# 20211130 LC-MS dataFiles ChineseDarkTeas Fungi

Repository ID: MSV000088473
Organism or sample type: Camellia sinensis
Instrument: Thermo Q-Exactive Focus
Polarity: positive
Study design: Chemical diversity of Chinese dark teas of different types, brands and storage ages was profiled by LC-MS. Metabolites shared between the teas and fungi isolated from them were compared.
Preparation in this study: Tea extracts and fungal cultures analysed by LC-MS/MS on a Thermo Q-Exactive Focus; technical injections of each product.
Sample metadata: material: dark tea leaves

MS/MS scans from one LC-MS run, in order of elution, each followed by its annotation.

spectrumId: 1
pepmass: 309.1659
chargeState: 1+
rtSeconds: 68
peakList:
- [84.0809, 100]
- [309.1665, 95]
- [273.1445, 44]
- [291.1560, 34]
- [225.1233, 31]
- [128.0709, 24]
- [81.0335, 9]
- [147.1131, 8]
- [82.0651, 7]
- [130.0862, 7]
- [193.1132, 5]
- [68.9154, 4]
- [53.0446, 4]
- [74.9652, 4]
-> C12H24N2O7, [M+H]+: fructosyl-lysine or an isomer (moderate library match). NC(CCCCNCC(=O)C(O)C(O)C(O)CO)C(=O)O. Class: Carboxylic acids and derivatives.
Fragment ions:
  81.0335 C5H5O+
  82.0651 C5H8N+
  84.0809 C5H10N+
  128.0709 C6H10NO2+
  130.0862 C6H12NO2+
  147.1131 C6H15N2O2+
  225.1233 C11H17N2O3+ (loss of CH8O4)
  273.1445 C12H21N2O5+ (loss of 2 H2O)
  291.1560 C12H23N2O6+ (loss of H2O)
  309.1665 precursor

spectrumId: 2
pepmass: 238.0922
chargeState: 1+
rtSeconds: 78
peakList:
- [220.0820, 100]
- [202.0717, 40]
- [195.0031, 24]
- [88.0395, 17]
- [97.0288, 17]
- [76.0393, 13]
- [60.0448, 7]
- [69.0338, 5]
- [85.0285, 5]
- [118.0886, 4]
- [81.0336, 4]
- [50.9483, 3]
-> C8H16NO7+; most likely C8H15NO7 as [M+H]+. No structure assigned. Class: Carboxylic acids and derivatives. Estimated probability 0.99.
Fragment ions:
  60.0448 C2H6NO+
  69.0338 C4H5O+
  76.0393 C2H6NO2+
  85.0285 C4H5O2+
  88.0395 C3H6NO2+
  97.0288 C5H5O2+
  202.0717 C8H12NO5+ (loss of 2 H2O)
  220.0820 C8H14NO6+ (loss of H2O)
Chance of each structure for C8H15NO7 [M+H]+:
  N-(1-deoxy-fructopyranos-1-yl)glycine betaine, O=C(O)CNCC1(O)OCC(O)C(O)C1O 0.06
  Fructosyl-glycine, O=C(O)CNCC(=O)C(O)C(O)C(O)CO 0.05
  NCC(=O)OCC(O)C(O)C(O)C(O)C=O 0.04
  other 0.85

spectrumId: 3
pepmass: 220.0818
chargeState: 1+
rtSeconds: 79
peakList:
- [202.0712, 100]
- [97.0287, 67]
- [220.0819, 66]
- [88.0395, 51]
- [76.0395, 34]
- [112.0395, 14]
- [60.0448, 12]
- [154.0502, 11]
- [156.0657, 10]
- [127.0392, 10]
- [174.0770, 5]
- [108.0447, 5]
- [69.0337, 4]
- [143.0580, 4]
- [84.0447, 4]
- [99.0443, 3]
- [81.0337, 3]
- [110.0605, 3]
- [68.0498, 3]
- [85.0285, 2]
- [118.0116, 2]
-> Composition C8H14NO6+; not identified further. Class: Carboxylic acids and derivatives. Estimated probability 1.00.
Fragment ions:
  60.0448 C2H6NO+
  69.0337 C4H5O+
  76.0395 C2H6NO2+
  88.0395 C3H6NO2+
  97.0287 C5H5O2+
  108.0447 C6H6NO+
  112.0395 C5H6NO2+
  127.0392 C6H7O3+ (loss of C2H7NO3)
  154.0502 C7H8NO3+ (loss of CH6O3)
  156.0657 C7H10NO3+ (loss of CH2O2 + H2O)
  174.0770 C7H12NO4+ (loss of CH2O2)
  202.0712 C8H12NO5+ (loss of H2O)
  220.0819 precursor

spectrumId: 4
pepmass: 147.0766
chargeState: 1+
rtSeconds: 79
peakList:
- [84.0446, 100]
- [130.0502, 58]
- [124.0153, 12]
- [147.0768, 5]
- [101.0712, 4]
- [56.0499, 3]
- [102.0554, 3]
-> [M+H]+ of Glutamine (C5H10N2O3); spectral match. N=C(O)CCC(N)C(=O)O. Class: Carboxylic acids and derivatives.
Fragment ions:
  56.0499 C3H6N+ (loss of C2H5NO3)
  84.0446 C4H6NO+ (loss of CH5NO2)
  101.0712 C4H9N2O+ (loss of CH2O2)
  102.0554 C4H8NO2+ (loss of CH3NO)
  130.0502 C5H8NO3+ (loss of NH3)
  147.0768 precursor

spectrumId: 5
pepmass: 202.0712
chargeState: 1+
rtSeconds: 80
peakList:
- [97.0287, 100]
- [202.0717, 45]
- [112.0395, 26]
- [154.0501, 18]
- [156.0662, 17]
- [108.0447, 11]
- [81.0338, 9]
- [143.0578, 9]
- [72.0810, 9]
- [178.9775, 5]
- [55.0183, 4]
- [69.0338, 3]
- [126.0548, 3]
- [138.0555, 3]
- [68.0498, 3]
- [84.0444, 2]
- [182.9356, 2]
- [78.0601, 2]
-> Composition C8H12NO5+; not identified further. Estimated probability 0.98.
Fragment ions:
  72.0810 C4H10N+
  81.0338 C5H5O+
  97.0287 C5H5O2+
  108.0447 C6H6NO+ (loss of C2H6O4)
  112.0395 C5H6NO2+ (loss of C3H6O3)
  154.0501 C7H8NO3+ (loss of CH4O2)
  156.0662 C7H10NO3+ (loss of CH2O2)
  202.0717 precursor

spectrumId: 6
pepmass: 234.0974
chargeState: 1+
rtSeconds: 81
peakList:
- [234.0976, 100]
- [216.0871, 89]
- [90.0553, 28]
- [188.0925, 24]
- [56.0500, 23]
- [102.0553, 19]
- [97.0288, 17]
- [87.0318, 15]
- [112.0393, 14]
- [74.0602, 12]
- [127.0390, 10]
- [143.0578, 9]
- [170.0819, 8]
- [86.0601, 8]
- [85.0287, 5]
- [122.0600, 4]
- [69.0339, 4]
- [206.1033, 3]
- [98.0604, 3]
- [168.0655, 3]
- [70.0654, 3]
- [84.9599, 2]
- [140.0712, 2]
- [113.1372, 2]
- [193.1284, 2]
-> Composition C9H16NO6+; not identified further. Class: Carboxylic acids and derivatives. Estimated probability 1.00.
Fragment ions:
  56.0500 C3H6N+
  69.0339 C4H5O+
  74.0602 C3H8NO+
  85.0287 C4H5O2+
  86.0601 C4H8NO+
  90.0553 C3H8NO2+
  97.0288 C5H5O2+
  102.0553 C4H8NO2+
  112.0393 C5H6NO2+
  122.0600 C7H8NO+
  127.0390 C6H7O3+
  170.0819 C8H12NO3+ (loss of CH2O2 + H2O)
  188.0925 C8H14NO4+ (loss of CH2O2)
  216.0871 C9H14NO5+ (loss of H2O)
  234.0976 precursor

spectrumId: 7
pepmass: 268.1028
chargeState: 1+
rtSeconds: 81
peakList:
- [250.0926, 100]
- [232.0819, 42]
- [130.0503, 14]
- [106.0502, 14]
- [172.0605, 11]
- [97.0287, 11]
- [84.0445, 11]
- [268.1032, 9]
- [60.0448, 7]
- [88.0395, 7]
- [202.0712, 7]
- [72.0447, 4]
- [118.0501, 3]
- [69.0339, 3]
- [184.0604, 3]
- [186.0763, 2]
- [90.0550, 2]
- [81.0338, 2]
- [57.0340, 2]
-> C9H18NO8+; most likely C9H17NO8 as [M+H]+. No structure assigned. Estimated probability 0.97.
Fragment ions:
  60.0448 C2H6NO+
  72.0447 C3H6NO+
  84.0445 C4H6NO+
  88.0395 C3H6NO2+
  97.0287 C5H5O2+
  106.0502 C3H8NO3+
  130.0503 C5H8NO3+
  172.0605 C7H10NO4+ (loss of C2H8O4)
  202.0712 C8H12NO5+ (loss of CH6O3)
  232.0819 C9H14NO6+ (loss of 2 H2O)
  250.0926 C9H16NO7+ (loss of H2O)
  268.1032 precursor
Chance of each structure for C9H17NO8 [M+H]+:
  N-(1-Deoxy-1-fructosyl)serine, O=C(O)C(CO)NCC1(O)OC(CO)C(O)C1O 0.11
  other 0.89

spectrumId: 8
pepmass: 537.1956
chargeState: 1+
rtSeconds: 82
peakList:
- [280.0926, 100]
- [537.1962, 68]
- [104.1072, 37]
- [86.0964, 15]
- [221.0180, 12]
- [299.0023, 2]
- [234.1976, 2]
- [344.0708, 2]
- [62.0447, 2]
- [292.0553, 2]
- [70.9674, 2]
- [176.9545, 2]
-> Composition C16H40N2NaO12P2+; not identified further. Class: Glycerophospholipids. Estimated probability 0.97.
Fragment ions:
  86.0964 C5H12N+
  104.1072 C5H14NO+
  280.0926 C8H20NNaO6P+
  537.1962 precursor

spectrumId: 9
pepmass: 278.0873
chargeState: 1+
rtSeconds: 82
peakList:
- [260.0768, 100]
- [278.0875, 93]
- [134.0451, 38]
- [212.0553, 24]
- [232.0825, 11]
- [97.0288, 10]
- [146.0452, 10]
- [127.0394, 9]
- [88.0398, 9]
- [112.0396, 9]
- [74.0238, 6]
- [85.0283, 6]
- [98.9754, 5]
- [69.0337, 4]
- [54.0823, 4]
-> Composition C10H16NO8+; not identified further. Class: Carboxylic acids and derivatives. Estimated probability 1.00.
Fragment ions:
  69.0337 C4H5O+
  74.0238 C2H4NO2+
  85.0283 C4H5O2+
  88.0398 C3H6NO2+
  97.0288 C5H5O2+
  112.0396 C5H6NO2+
  127.0394 C6H7O3+
  134.0451 C4H8NO4+
  146.0452 C5H8NO4+
  212.0553 C9H10NO5+ (loss of CH6O3)
  232.0825 C9H14NO6+ (loss of CH2O2)
  260.0768 C10H14NO7+ (loss of H2O)
  278.0875 precursor

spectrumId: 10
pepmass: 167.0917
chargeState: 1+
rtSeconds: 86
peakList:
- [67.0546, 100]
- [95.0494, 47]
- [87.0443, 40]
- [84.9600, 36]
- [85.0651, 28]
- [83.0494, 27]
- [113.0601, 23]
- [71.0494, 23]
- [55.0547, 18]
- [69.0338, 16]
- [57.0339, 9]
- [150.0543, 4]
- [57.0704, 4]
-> C6H15O5+; most likely C6H14O5 as [M+H]+. No structure assigned. Class: Organooxygen compounds. Estimated probability 0.99.
Fragment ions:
  55.0547 C4H7+
  57.0339 C3H5O+
  67.0546 C5H7+
  69.0338 C4H5O+ (loss of C2H10O4)
  71.0494 C4H7O+ (loss of C2H8O4)
  83.0494 C5H7O+ (loss of CH8O4)
  85.0651 C5H9O+ (loss of CH6O4)
  87.0443 C4H7O2+ (loss of C2H8O3)
  95.0494 C6H7O+ (loss of H8O4)
  113.0601 C6H9O2+ (loss of 3 H2O)
Chance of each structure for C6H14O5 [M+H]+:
  Fucitol, CC(O)C(O)C(O)C(O)CO 0.10
  hexane-1,2,3,4,6-pentol, OCCC(O)C(O)C(O)CO 0.09
  3-deoxyhexitol, OCC(O)CC(O)C(O)CO 0.06
  other 0.75

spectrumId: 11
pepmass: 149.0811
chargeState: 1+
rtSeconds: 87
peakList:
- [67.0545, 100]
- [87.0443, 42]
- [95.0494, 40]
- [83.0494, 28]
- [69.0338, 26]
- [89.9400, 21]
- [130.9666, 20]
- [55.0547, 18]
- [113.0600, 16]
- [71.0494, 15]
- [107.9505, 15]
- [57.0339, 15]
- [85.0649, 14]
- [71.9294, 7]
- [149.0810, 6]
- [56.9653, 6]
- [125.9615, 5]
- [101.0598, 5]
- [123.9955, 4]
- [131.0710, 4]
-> Composition C6H13O4+; not identified further. Estimated probability 0.99.
Fragment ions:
  55.0547 C4H7+ (loss of C2H6O4)
  57.0339 C3H5O+ (loss of C3H8O3)
  67.0545 C5H7+ (loss of CH6O4)
  69.0338 C4H5O+ (loss of C2H8O3)
  71.0494 C4H7O+ (loss of C2H6O3)
  83.0494 C5H7O+ (loss of CH6O3)
  85.0649 C5H9O+ (loss of CH2O2 + H2O)
  87.0443 C4H7O2+ (loss of C2H6O2)
  95.0494 C6H7O+ (loss of 3 H2O)
  101.0598 C5H9O2+ (loss of CH4O2)
  113.0600 C6H9O2+ (loss of 2 H2O)
  149.0810 precursor

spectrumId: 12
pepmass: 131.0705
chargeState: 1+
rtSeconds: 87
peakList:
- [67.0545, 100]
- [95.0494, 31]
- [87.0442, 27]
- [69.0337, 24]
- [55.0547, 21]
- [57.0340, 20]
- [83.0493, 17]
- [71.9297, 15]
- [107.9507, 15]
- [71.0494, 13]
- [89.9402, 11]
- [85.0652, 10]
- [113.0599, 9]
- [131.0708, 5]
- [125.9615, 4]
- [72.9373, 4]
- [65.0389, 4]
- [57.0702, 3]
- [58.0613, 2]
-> Composition C6H11O3+; not identified further. Estimated probability 0.99.
Fragment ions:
  55.0547 C4H7+ (loss of C2H4O3)
  57.0340 C3H5O+ (loss of C3H6O2)
  67.0545 C5H7+ (loss of CH2O2 + H2O)
  69.0337 C4H5O+ (loss of C2H6O2)
  71.0494 C4H7O+ (loss of C2H4O2)
  83.0493 C5H7O+ (loss of CH4O2)
  85.0652 C5H9O+ (loss of CH2O2)
  87.0442 C4H7O2+ (loss of C2H4O)
  95.0494 C6H7O+ (loss of 2 H2O)
  113.0599 C6H9O2+ (loss of H2O)
  131.0708 precursor
Chance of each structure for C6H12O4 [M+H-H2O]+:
  3,4,6-trihydroxyhexanal, O=CCC(O)C(O)CCO 0.15
  2,4,6-trihydroxyhexanal, O=CC(O)CC(O)CCO 0.06
  other 0.79
